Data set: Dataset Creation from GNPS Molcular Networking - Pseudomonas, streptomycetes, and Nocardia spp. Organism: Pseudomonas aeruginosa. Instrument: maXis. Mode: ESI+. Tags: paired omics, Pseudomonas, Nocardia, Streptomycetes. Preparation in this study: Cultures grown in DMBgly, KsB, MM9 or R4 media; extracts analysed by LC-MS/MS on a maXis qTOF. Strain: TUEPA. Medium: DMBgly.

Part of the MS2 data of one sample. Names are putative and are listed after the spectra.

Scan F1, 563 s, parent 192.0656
0-10%: 179.047,178.047,174.056 [C10H8NO2+ (loss of H2O)],144.044 [C9H6NO+ (loss of CH4O2)],132.047,129.020,128.018,120.044 [C7H6NO+ (loss of C3H4O2)],111.012,110.008,93.057,58.960. 10-30%: 192.066 [C10H10NO3+ precursor],98.097. 70-100%: 177.043 [C9H7NO3+•].
Scan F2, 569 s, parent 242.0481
0-10%: 180.028 [C8H6NO4+ (loss of C2H6S)],150.037 [C8H8NS+ (loss of C2H4O4)]. 10-30%: 224.038 [C10H10NO3S+ (loss of H2O)],206.027 [C10H8NO2S+ (loss of 2 H2O)],179.035. 30-70%: 120.045 [C7H6NO+]. 70-100%: 178.032 [C9H8NOS+ (loss of CH2O2 + H2O)].
Scan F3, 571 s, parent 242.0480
0-10%: 180.028 [C8H6NO4+ (loss of C2H6S)],150.038 [C8H8NS+ (loss of C2H4O4)]. 10-30%: 224.038 [C10H10NO3S+ (loss of H2O)],206.027 [C10H8NO2S+ (loss of 2 H2O)],179.036. 30-70%: 120.045 [C7H6NO+]. 70-100%: 178.032 [C9H8NOS+ (loss of CH2O2 + H2O)].
Scan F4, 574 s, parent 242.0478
0-10%: 180.028 [C8H6NO4+ (loss of C2H6S)],150.037 [C8H8NS+ (loss of C2H4O4)]. 10-30%: 224.038 [C10H10NO3S+ (loss of H2O)],206.027 [C10H8NO2S+ (loss of 2 H2O)],179.036. 30-70%: 120.045 [C7H6NO+]. 70-100%: 178.032 [C9H8NOS+ (loss of CH2O2 + H2O)].
Scan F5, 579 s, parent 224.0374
0-10%: 180.028,150.038 [C8H8NS+ (loss of C2H2O3)],121.048,105.000 [C3H5O2S+],58.995 [C2H3S+]. 10-30%: 224.039 [C10H10NO3S+ precursor],206.027,179.035. 70-100%: 178.032 [C9H8NOS+ (loss of CH2O2)],120.045 [C7H6NO+].
Scan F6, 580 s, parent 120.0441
0-10%: 93.053,66.042. 10-30%: 120.045 [C7H6NO+ precursor]. 70-100%: 92.049 [C6H6N+ (loss of CO)],65.038 [C5H5+ (loss of C2HNO)].
Scan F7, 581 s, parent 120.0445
0-10%: 93.053,66.042. 10-30%: 120.045 [C7H6NO+ precursor]. 70-100%: 92.049 [C6H6N+ (loss of CO)],65.038 [C5H5+ (loss of C2HNO)].
Scan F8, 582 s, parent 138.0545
0-10%: 93.053. 10-30%: 121.048,65.038 [C5H5+ (loss of C2H3NO2)]. 70-100%: 120.044 [C7H6NO+ (loss of H2O)],92.049 [C6H6N+ (loss of CH2O2)].
Scan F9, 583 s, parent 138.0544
10-30%: 121.048,93.053. 30-70%: 65.038 [C5H5+ (loss of C2H3NO2)]. 70-100%: 120.045 [C7H6NO+ (loss of H2O)],92.049 [C6H6N+ (loss of CH2O2)].
Scan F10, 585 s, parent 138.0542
10-30%: 121.048,93.053. 30-70%: 65.038 [C5H5+ (loss of C2H3NO2)]. 70-100%: 120.045 [C7H6NO+ (loss of H2O)],92.049 [C6H6N+ (loss of CH2O2)].
Scan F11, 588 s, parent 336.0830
0-10%: 192.067,174.039,173.046,128.053 [C6H10NS+]. 10-30%: 336.084 [C15H18N3O2S2+ precursor],146.027 [C5H8NO2S+]. 30-70%: 191.064 [C10H11N2S+]. 70-100%: 172.043 [C7H10NO2S+].
Scan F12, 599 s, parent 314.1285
0-10%: 296.119 [C20H14N3+ (loss of H2O)],287.138,270.112,269.108 [C19H13N2+ (loss of CH3NO)],211.086 [C13H11N2O+],194.081,192.068,182.084,181.076 [C12H9N2+]. 10-30%: 193.076 [C13H9N2+]. 30-70%: 286.134 [C19H16N3+ (loss of CO)]. 70-100%: 314.129 [C20H16N3O+ precursor].
Scan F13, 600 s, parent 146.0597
0-10%: 129.051,129.045,124.015,122.019,106.004,105.045,62.982,56.965. 10-30%: 130.065,91.054 [C7H7+ (loss of C2HNO)]. 30-70%: 146.060 [C9H8NO+ precursor]. 70-100%: 128.050 [C9H6N+ (loss of H2O)].
Scan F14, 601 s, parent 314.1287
0-10%: 296.119 [C20H14N3+ (loss of H2O)],287.138,284.118 [C19H14N3+ (loss of CH2O)],270.110,269.108 [C19H13N2+ (loss of CH3NO)],211.087 [C13H11N2O+],194.080,192.068. 10-30%: 193.076 [C13H9N2+]. 30-70%: 286.134 [C19H16N3+ (loss of CO)]. 70-100%: 314.129 [C20H16N3O+ precursor].
Scan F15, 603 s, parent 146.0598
0-10%: 130.065,122.019,118.066 [C8H8N+ (loss of CO)]. 10-30%: 129.051,91.054 [C7H7+ (loss of C2HNO)]. 30-70%: 146.060 [C9H8NO+ precursor]. 70-100%: 128.050 [C9H6N+ (loss of H2O)].
Scan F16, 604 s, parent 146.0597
0-10%: 122.019,118.065 [C8H8N+ (loss of CO)],105.045. 10-30%: 129.052,91.054 [C7H7+ (loss of C2HNO)]. 30-70%: 146.060 [C9H8NO+ precursor]. 70-100%: 128.050 [C9H6N+ (loss of H2O)].
Scan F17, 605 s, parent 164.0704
0-10%: 148.040 [C8H6NO2+ (loss of CH4)],147.064,118.065 [C8H8N+ (loss of CH2O2)],92.049 [C6H6N+ (loss of C3H4O2)],84.960. 10-30%: 129.052,120.045 [C7H6NO+ (loss of C2H4O)],91.054 [C7H7+ (loss of C2H3NO2)]. 30-70%: 146.060 [C9H8NO+ (loss of H2O)]. 70-100%: 128.050 [C9H6N+ (loss of 2 H2O)].
Scan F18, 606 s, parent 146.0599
0-10%: 130.066,130.040,124.015,122.019,118.065 [C8H8N+ (loss of CO)],104.008,95.049,80.993,65.038 [C5H5+ (loss of C4H3NO)],62.982,56.965. 10-30%: 129.045,120.044 [C7H6NO+ (loss of C2H2)],105.045,91.054 [C7H7+ (loss of C2HNO)],77.039 [C6H5+ (loss of C3H3NO)]. 30-70%: 146.060 [C9H8NO+ precursor],92.049 [C6H6N+ (loss of C3H2O)]. 70-100%: 128.050 [C9H6N+ (loss of H2O)].
Scan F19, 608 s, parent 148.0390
0-10%: 146.024,130.040,130.029,129.052,121.048,121.028 [C7H5O2+ (loss of HCN)],93.053,91.054. 10-30%: 146.060,95.049,65.039 [C5H5+ (loss of C3HNO2)]. 30-70%: 148.039 [C8H6NO2+ precursor],128.050,77.039 [C6H5+ (loss of C2HNO2)]. 70-100%: 120.045 [C7H6NO+ (loss of CO)],105.045,92.049 [C6H6N+ (loss of C2O2)].
Scan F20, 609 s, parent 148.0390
0-10%: 146.060,130.039,121.047,121.029 [C7H5O2+ (loss of HCN)],106.048,95.049,93.053,90.034 [C6H4N+ (loss of C2H2O2)],78.042. 10-30%: 146.023,130.029,128.050,65.038 [C5H5+ (loss of C3HNO2)]. 30-70%: 148.039 [C8H6NO2+ precursor],77.038 [C6H5+ (loss of C2HNO2)]. 70-100%: 120.044 [C7H6NO+ (loss of CO)],105.045,92.050 [C6H6N+ (loss of C2O2)].
Scan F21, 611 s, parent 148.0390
0-10%: 146.023,130.040,130.028,128.050,121.048,121.029 [C7H5O2+ (loss of HCN)],95.049,93.053,90.034 [C6H4N+ (loss of C2H2O2)]. 10-30%: 65.038 [C5H5+ (loss of C3HNO2)]. 30-70%: 148.040 [C8H6NO2+ precursor],105.045,77.038 [C6H5+ (loss of C2HNO2)]. 70-100%: 120.044 [C7H6NO+ (loss of CO)],92.049 [C6H6N+ (loss of C2O2)].
Scan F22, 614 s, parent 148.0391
0-10%: 146.059,146.024,130.040,130.029,128.050,124.014,121.047,121.028 [C7H5O2+ (loss of HCN)],110.009,106.048,106.005,93.053,90.034 [C6H4N+ (loss of C2H2O2)],86.993,68.982. 10-30%: 95.049,65.038 [C5H5+ (loss of C3HNO2)]. 30-70%: 148.039 [C8H6NO2+ precursor],105.045,77.039 [C6H5+ (loss of C2HNO2)]. 70-100%: 120.045 [C7H6NO+ (loss of CO)],92.049 [C6H6N+ (loss of C2O2)].

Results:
F1 (192.0656): Ion C10H10NO3+, likely [M+H]+ of C10H9NO3; structure open.
F2 (242.0481): Ion C10H12NO4S+, likely [M+H]+ of C10H11NO4S; structure open.
Chance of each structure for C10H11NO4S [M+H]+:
- O=C(O)c1ccccc1NC(CS)C(=O)O (in silico): 8%
- Oc1ccccc1C1=NC(O)(C(O)O)CS1 (in silico): 4%
- other: 88%
F3 (242.0480): Ion C10H12NO4S+, likely [M+H]+ of C10H11NO4S; structure open.
Chance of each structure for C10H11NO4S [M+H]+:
- O=C(O)c1ccccc1NC(CS)C(=O)O (in silico): 8%
- Oc1ccccc1C1=NC(O)(C(O)O)CS1 (in silico): 4%
- other: 88%
F4 (242.0478): Ion C10H12NO4S+, likely [M+H]+ of C10H11NO4S; structure open. Estimated probability 0.97.
Chance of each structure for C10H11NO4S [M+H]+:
- O=C(O)c1ccccc1NC(CS)C(=O)O (in silico): 8%
- Oc1ccccc1C1=NC(O)(C(O)O)CS1 (in silico): 4%
- other: 88%
F5 (224.0374): [M+H]+ of C10H9NO3S. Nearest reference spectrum Dihydroaeruginoic acid, O=C(O)C1CSC(c2ccccc2O)=N1; the fit is partial, so an isomer is as likely.
F6 (120.0441): Ion formula C7H6NO+; adduct and structure open. Possibly formed in the source.
F7 (120.0445): Ion formula C7H6NO+; adduct and structure open. Possibly formed in the source.
F8 (138.0545): Ion formula C7H8NO2+; adduct and structure open. Estimated probability 1.00.
F9 (138.0544): Ion formula C7H8NO2+; adduct and structure open.
F10 (138.0542): Ion formula C7H8NO2+; adduct and structure open.
F11 (336.0830): Best ion formula, uncertain: C15H18N3O2S2+.
F12 (314.1285): Ion C20H16N3O+, likely [M+H]+ of C20H15N3O; structure open.
Chance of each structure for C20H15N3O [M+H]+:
- O=CNc1ccccc1C1=Nc2ccccc2Nc2ccccc21 (in silico): 15%
- other: 85%
F13 (146.0597): Ion formula C9H8NO+; adduct and structure open.
F14 (314.1287): Ion C20H16N3O+, likely [M+H]+ of C20H15N3O; structure open.
Chance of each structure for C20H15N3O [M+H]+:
- O=CNc1ccccc1C1=Nc2ccccc2Nc2ccccc21 (in silico): 15%
- other: 85%
F15 (146.0598): Ion formula C9H8NO+; adduct and structure open.
F16 (146.0597): Ion formula C9H8NO+; adduct and structure open. Estimated probability 1.00.
F17 (164.0704): Ion C9H10NO2+, likely [M+H]+ of C9H9NO2; structure open.
Chance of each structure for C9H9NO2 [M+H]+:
- 3-hydroxy-3-methyloxindole, CC1(O)C(=O)Nc2ccccc21: 19%
- 2,3-dihydroindole-1-carboxylic acid, O=C(O)N1CCc2ccccc21: 5%
- 4-methyl-1,4-dihydro-3,1-benzoxazin-2-one, CC1OC(=O)Nc2ccccc21: 4%
- other: 72%
F18 (146.0599): Ion formula C9H8NO+; adduct and structure open. Co-elutes with F17, which gives this ion as a fragment: possibly formed in the source.
F19 (148.0390): Ion C8H6NO2+, likely [M+H]+ of C8H5NO2; structure open.
Chance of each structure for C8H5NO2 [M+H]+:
- Isatin, O=C1C(O)=Nc2ccccc21: 15%
- 2-isocyanatobenzaldehyde, O=C=Nc1ccccc1C=O: 3%
- other: 82%
F20 (148.0390): Ion C8H6NO2+, likely [M+H]+ of C8H5NO2; structure open.
Chance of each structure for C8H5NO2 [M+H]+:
- Isatin, O=C1C(O)=Nc2ccccc21: 15%
- 2-isocyanatobenzaldehyde, O=C=Nc1ccccc1C=O: 3%
- other: 82%
F21 (148.0390): Ion C8H6NO2+, likely [M+H]+ of C8H5NO2; structure open. Estimated probability 0.92.
Chance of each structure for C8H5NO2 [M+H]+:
- Isatin, O=C1C(O)=Nc2ccccc21: 15%
- 2-isocyanatobenzaldehyde, O=C=Nc1ccccc1C=O: 3%
- other: 82%
F22 (148.0391): Ion C8H6NO2+, likely [M+H]+ of C8H5NO2; structure open.
Chance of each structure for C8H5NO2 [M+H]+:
- Isatin, O=C1C(O)=Nc2ccccc21: 15%
- 2-isocyanatobenzaldehyde, O=C=Nc1ccccc1C=O: 3%
- other: 82%
